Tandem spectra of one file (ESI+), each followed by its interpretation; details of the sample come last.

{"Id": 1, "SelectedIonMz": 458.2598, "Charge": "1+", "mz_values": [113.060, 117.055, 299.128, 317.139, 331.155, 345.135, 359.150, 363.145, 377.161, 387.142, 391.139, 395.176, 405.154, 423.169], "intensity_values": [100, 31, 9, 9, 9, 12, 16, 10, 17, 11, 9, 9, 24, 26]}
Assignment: C19H40NO11+; most likely C19H36O11 as [M+NH4]+. No structure assigned. (p = 0.92). It comes off at 5.1 min.
Peak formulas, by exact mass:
  117.055 C5H9O3+
  113.060 C6H9O2+

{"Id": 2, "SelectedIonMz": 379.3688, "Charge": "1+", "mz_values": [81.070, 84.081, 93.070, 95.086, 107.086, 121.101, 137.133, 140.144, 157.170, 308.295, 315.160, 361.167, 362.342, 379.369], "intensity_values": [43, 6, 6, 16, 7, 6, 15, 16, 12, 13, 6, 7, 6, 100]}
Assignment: C24H47N2O+; most likely C24H46N2O as [M+H]+. No structure assigned. (p = 0.77). It comes off at 5.8 min.
Peak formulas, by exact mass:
  379.369 C24H47N2O+ precursor
  362.342 C24H44NO+ (NH3 lost)
  308.295 C20H38NO+ (C4H9N lost)
  157.170 C9H21N2+
  140.144 C9H18N+
  137.133 C10H17+
  121.101 C9H13+
  107.086 C8H11+
  95.086 C7H11+
  93.070 C7H9+
  84.081 C5H10N+
  81.070 C6H9+

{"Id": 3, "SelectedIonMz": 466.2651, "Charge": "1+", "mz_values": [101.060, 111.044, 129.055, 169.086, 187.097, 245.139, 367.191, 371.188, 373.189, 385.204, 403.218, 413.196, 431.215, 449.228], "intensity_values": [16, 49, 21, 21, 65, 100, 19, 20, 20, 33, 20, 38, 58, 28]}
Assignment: The ion is C21H40NO10+. (p = 0.92). It comes off at 7.2 min.
Peak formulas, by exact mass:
  245.139 C12H21O5+
  187.097 C9H15O4+
  169.086 C9H13O3+
  129.055 C6H9O3+
  111.044 C6H7O2+
  101.060 C5H9O2+

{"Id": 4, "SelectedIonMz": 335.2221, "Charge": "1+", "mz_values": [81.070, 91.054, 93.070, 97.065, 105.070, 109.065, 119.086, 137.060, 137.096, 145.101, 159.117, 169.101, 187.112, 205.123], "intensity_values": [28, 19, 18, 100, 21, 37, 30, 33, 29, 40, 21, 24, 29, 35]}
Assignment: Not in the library, but it fragments like 14 alpha-hydroxytestosterone (CC12CCC(=O)C=C1CCC1C2CCC2(C)C(O)CCC12O) offset by +30.0106 = +CH2O. Ion C20H31O4+, neutral C20H30O4. The formula is firmer than the structure. It comes off at 7.6 min.
Peak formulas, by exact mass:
  205.123 C13H17O2+ (C7H14O2 lost)
  187.112 C13H15O+ (C7H16O3 lost)
  169.101 C13H13+ (C7H18O4 lost)
  159.117 C12H15+ (C8H16O4 lost)
  145.101 C11H13+ (C9H18O4 lost)
  137.096 C9H13O+ (C11H18O3 lost)
  137.060 C8H9O2+ (C12H22O2 lost)
  119.086 C9H11+
  109.065 C7H9O+
  105.070 C8H9+
  97.065 C6H9O+
  93.070 C7H9+
  91.054 C7H7+
  81.070 C6H9+

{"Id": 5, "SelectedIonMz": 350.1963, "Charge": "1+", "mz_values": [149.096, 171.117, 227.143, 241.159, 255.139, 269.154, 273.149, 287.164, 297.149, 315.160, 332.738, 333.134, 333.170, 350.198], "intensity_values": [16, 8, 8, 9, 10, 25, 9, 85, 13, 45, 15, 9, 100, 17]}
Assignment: C19H28NO5+; most likely C19H24O5 as [M+NH4]+. No structure assigned. (p = 0.98). It comes off at 7.7 min.
Peak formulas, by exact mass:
  350.198 C19H28NO5+ precursor
  333.170 C19H25O5+ (NH3 lost)
  315.160 C19H23O4+ (H2O + NH3 lost)
  297.149 C19H21O3+ (2 H2O + NH3 lost)
  287.164 C18H23O3+ (CH5NO2 lost)
  273.149 C17H21O3+ (C2H7NO2 lost)
  269.154 C18H21O2+ (CH7NO3 lost)
  255.139 C17H19O2+ (C2H9NO3 lost)
  241.159 C17H21O+ (C2H7NO4 lost)
  227.143 C16H19O+ (C3H9NO4 lost)
  171.117 C13H15+ (C6H13NO5 lost)
  149.096 C10H13O+

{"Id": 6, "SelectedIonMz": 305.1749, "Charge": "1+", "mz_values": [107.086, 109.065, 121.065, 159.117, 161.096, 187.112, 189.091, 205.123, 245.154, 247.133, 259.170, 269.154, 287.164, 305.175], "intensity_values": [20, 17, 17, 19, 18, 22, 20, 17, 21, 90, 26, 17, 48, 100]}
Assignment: Level 3: related to the [M+H-2H2O]+ ion of Dihydroartemisinin, CC1CCC2C(C)C(O)OC3OC4(C)CCC1C32OO4, with +C3H4O (+56.0262 Da). Ion formula C18H25O4+. The link is tentative. It comes off at 8.0 min.
Peak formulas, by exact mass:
  305.175 C18H25O4+ precursor
  287.164 C18H23O3+ (H2O lost)
  269.154 C18H21O2+ (2 H2O lost)
  259.170 C17H23O2+ (CH2O2 lost)
  247.133 C15H19O3+ (C3H6O lost)
  245.154 C16H21O2+ (C2H4O2 lost)
  205.123 C13H17O2+ (C5H8O2 lost)
  189.091 C12H13O2+ (C6H12O2 lost)
  187.112 C13H15O+ (C5H10O3 lost)
  161.096 C11H13O+ (C7H12O3 lost)
  121.065 C8H9O+ (C10H16O3 lost)
  109.065 C7H9O+ (C11H16O3 lost)
  107.086 C8H11+ (C10H14O4 lost)

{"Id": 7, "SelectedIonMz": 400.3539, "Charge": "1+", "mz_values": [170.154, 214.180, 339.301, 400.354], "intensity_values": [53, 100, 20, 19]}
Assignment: C22H46N3O3+; most likely C22H45N3O3 as [M+H]+. No structure assigned. Class: Fatty Acyls. (p = 0.94). It comes off at 8.1 min.
Peak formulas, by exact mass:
  400.354 C22H46N3O3+ precursor
  339.301 C20H39N2O2+ (C2H7NO lost)
  214.180 C12H24NO2+ (C10H22N2O lost)
  170.154 C10H20NO+
Possible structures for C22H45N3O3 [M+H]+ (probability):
  CCCCCCCC(=O)NCCN(CCO)CCNC(=O)CCCCCCC 0.21
  CCCCCCCC(=O)NCCNCCN(CCO)C(=O)CCCCCCC (in silico) 0.03
  not listed 0.76

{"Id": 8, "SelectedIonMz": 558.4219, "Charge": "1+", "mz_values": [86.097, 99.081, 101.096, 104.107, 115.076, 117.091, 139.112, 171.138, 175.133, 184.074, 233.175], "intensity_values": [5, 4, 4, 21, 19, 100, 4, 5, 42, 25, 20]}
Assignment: The ion is C27H60NO10+. Class: Organooxygen compounds. (p = 0.99). It comes off at 8.3 min.
Peak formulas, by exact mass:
  233.175 C12H25O4+
  184.074 C9H12O4+•
  175.133 C9H19O3+
  171.138 C10H19O2+
  139.112 C9H15O+
  117.091 C6H13O2+
  115.076 C6H11O2+
  101.096 C6H13O+
  99.081 C6H11O+

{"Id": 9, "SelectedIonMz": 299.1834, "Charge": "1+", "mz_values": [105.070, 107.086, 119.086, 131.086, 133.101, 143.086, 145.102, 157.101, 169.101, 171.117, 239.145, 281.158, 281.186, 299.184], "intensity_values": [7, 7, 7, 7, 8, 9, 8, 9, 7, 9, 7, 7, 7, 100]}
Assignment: C14H28NaO5+; most likely C14H28O5 as [M+Na]+. No structure assigned. This ion alone may not settle the call. (p = 0.92). It comes off at 8.5 min.
Peak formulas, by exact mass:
  299.184 C14H28NaO5+ precursor
  171.117 C13H15+ (CH13NaO5 lost)
  157.101 C12H13+ (C2H15NaO5 lost)
  145.102 C11H13+ (C3H15NaO5 lost)
  143.086 C11H11+ (C3H17NaO5 lost)
  133.101 C10H13+ (C4H15NaO5 lost)
  131.086 C10H11+ (C4H17NaO5 lost)
  119.086 C9H11+ (C5H17NaO5 lost)
  107.086 C8H11+ (C6H17NaO5 lost)
  105.070 C8H9+ (C6H19NaO5 lost)

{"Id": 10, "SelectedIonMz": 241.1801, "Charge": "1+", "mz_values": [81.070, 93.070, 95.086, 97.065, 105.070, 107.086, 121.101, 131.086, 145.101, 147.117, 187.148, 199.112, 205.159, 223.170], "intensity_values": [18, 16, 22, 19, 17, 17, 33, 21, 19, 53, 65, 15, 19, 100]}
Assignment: The ion is C14H25O3+. (p = 0.98). It comes off at 9.0 min.
Peak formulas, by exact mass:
  223.170 C14H23O2+ (H2O lost)
  205.159 C14H21O+ (2 H2O lost)
  187.148 C14H19+ (3 H2O lost)
  147.117 C11H15+ (C3H10O3 lost)
  145.101 C11H13+ (C3H12O3 lost)
  131.086 C10H11+ (C4H14O3 lost)
  121.101 C9H13+ (C5H12O3 lost)
  107.086 C8H11+ (C6H14O3 lost)
  105.070 C8H9+ (C6H16O3 lost)
  97.065 C6H9O+ (C8H16O2 lost)
  95.086 C7H11+ (C7H14O3 lost)
  93.070 C7H9+ (C7H16O3 lost)
  81.070 C6H9+ (C8H16O3 lost)

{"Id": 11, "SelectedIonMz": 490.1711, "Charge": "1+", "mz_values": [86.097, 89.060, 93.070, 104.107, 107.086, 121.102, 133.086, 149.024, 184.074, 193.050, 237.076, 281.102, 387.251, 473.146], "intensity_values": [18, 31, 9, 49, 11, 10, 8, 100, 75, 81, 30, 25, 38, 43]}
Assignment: Level 4: C24H28NO10+. It comes off at 9.1 min.
Peak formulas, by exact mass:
  473.146 C24H25O10+ (NH3 lost)
  281.102 C14H17O6+
  237.076 C12H13O5+
  193.050 C10H9O4+
  184.074 C9H12O4+•
  149.024 C8H5O3+
  133.086 C6H13O3+
  121.102 C9H13+
  107.086 C8H11+
  93.070 C7H9+
  89.060 C4H9O2+

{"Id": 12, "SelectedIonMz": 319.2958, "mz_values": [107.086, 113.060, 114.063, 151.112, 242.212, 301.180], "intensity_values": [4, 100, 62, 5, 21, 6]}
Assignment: Unknown. It comes off at 9.2 min.

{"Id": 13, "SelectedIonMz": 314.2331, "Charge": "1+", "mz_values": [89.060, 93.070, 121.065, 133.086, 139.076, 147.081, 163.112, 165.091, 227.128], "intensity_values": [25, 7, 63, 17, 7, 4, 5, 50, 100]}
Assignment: The ion is C17H32NO4+. (p = 1.00). It comes off at 9.5 min.
Peak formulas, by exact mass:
  227.128 C12H19O4+ (C5H13N lost)
  165.091 C10H13O2+ (C7H19NO2 lost)
  163.112 C11H15O+ (C6H17NO3 lost)
  147.081 C10H11O+ (C7H21NO3 lost)
  139.076 C8H11O2+ (C9H21NO2 lost)
  121.065 C8H9O+ (C9H23NO3 lost)
  93.070 C7H9+

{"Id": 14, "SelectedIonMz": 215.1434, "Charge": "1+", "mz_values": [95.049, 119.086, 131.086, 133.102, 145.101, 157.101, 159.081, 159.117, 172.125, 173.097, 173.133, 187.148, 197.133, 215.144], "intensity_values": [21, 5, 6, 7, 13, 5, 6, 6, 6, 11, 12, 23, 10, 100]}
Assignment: The ion is C15H19O+. Class: Prenol lipids. (p = 1.00). It comes off at 9.8 min.
Peak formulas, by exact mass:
  215.144 C15H19O+ precursor
  197.133 C15H17+ (H2O lost)
  187.148 C14H19+ (CO lost)
  173.133 C13H17+ (C2H2O lost)
  173.097 C12H13O+ (C3H6 lost)
  172.125 C13H16+•
  159.117 C12H15+ (C3H4O lost)
  159.081 C11H11O+ (C4H8 lost)
  157.101 C12H13+ (C3H6O lost)
  145.101 C11H13+ (C4H6O lost)
  133.102 C10H13+ (C5H6O lost)
  131.086 C10H11+ (C5H8O lost)
  119.086 C9H11+ (C6H8O lost)
  95.049 C6H7O+ (C9H12 lost)

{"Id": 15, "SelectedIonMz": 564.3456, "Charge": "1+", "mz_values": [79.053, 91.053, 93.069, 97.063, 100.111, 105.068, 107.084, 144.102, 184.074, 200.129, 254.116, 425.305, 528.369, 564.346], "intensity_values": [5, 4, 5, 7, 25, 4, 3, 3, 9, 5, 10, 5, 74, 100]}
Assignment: Not annotated. It comes off at 10.1 min.

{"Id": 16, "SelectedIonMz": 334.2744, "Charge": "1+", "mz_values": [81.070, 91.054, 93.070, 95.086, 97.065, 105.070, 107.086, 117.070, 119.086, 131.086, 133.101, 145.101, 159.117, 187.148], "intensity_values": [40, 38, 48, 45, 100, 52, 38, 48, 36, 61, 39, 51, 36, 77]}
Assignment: C21H36NO2+; most likely C21H32O2 as [M+NH4]+. No structure assigned. (p = 0.85). It comes off at 10.6 min.
Peak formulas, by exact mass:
  187.148 C14H19+ (C7H17NO2 lost)
  159.117 C12H15+ (C9H21NO2 lost)
  145.101 C11H13+ (C10H23NO2 lost)
  133.101 C10H13+
  131.086 C10H11+
  119.086 C9H11+
  117.070 C9H9+
  107.086 C8H11+
  105.070 C8H9+
  97.065 C6H9O+
  95.086 C7H11+
  93.070 C7H9+
  91.054 C7H7+
  81.070 C6H9+

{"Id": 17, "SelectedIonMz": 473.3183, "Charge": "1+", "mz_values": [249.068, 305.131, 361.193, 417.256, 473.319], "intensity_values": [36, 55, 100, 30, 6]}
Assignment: C29H46O3P+; most likely C29H45O3P as [M+H]+. No structure assigned. Class: Benzene and substituted derivatives. (p = 0.93). It comes off at 11.6 min.
Peak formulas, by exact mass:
  473.319 C29H46O3P+ precursor
  417.256 C25H38O3P+ (C4H8 lost)
  361.193 C21H30O3P+ (C8H16 lost)
  305.131 C17H22O3P+ (C12H24 lost)
  249.068 C13H14O3P+
Possible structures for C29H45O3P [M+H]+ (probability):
  CC(C)(C)c1ccc(OP(C)(=O)Oc2ccc(C(C)(C)C)cc2C(C)(C)C)c(C(C)(C)C)c1 0.25
  bis(2,4-ditert-butylphenyl) methyl phosphite, COP(Oc1ccc(C(C)(C)C)cc1C(C)(C)C)Oc1ccc(C(C)(C)C)cc1C(C)(C)C 0.14
  Cc1cc(C(C)(C)C)c(OP(O)Oc2ccc(C(C)(C)C)cc2C(C)(C)C)c(C(C)(C)C)c1 0.11
  not listed 0.50

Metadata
Source given for the study: Ocean Environmental Samples
Mass spectrometer: Q Exactive
Sample: method: Q Exactive
Project: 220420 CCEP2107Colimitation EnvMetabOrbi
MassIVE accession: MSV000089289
